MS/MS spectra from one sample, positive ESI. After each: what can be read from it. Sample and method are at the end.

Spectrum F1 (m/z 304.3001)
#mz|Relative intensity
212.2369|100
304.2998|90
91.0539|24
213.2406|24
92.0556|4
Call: Benzododecinium, CCCCCCCCCCCC[N+](C)(C)Cc1ccccc1 or a close isomer (C21H38N, [M]+). It comes off at 443 s.
Peaks: 91.0539 C7H7+; 212.2369 C14H30N+; 304.2998 precursor
Possible structures for C21H38N [M]+ (probability): Benzododecinium, CCCCCCCCCCCC[N+](C)(C)Cc1ccccc1 (0.97); none of these (0.03)

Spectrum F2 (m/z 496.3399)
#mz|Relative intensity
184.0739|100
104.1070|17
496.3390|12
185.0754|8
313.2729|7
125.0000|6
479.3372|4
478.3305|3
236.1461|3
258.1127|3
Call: [M+H]+ of LPC 16:0, C24H50NO7P (rule-based lipid annotation). It comes off at 466 s.
Peaks: 104.1070 C5H14NO+; 125.0000 C2H6O4P+; 313.2729 C19H37O3+; 496.3390 precursor

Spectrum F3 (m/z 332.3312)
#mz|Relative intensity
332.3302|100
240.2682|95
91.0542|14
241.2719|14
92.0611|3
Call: Benzyl-dimethyl-tetradecylammonium, CCCCCCCCCCCCCC[N+](C)(C)Cc1ccccc1 or a close isomer (C23H42N, [M]+). Class: Benzene and substituted derivatives. It comes off at 480 s.
Peaks: 91.0542 C7H7+; 240.2682 C16H34N+; 332.3302 precursor
Possible structures for C23H42N [M]+ (probability): Benzyl-dimethyl-tetradecylammonium, CCCCCCCCCCCCCC[N+](C)(C)Cc1ccccc1 (0.97); none of these (0.03)

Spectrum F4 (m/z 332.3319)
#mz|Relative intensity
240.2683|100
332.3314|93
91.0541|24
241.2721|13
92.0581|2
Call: Benzyl-dimethyl-tetradecylammonium, CCCCCCCCCCCCCC[N+](C)(C)Cc1ccccc1 or a close isomer (C23H42N, [M]+). Class: Benzene and substituted derivatives. It comes off at 483 s.
Peaks: 91.0541 C7H7+; 240.2683 C16H34N+; 332.3314 precursor
Possible structures for C23H42N [M]+ (probability): Benzyl-dimethyl-tetradecylammonium, CCCCCCCCCCCCCC[N+](C)(C)Cc1ccccc1 (0.97); none of these (0.03)

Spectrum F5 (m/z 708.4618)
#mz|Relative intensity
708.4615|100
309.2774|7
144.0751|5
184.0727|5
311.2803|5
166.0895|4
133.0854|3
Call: The ion is best explained as C39H67NO8P+. It comes off at 646 s.
Peaks: 184.0727 C5H15NO4P+; 309.2774 C20H37O2+; 708.4615 precursor

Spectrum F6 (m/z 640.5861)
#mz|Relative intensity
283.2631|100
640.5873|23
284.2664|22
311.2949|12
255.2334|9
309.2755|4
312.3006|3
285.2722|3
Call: Best ion formula, uncertain: C39H78NO5+. It comes off at 712 s.
Peaks: 255.2334 C16H31O2+; 283.2631 C18H35O2+; 309.2755 C20H37O2+; 311.2949 C20H39O2+; 640.5873 precursor

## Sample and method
Organism listed for the study: Homo sapiens
MS platform: maXis
Sample metadata: health: asthma; material: child mattress dust
Title: Mattress Dust
Accession: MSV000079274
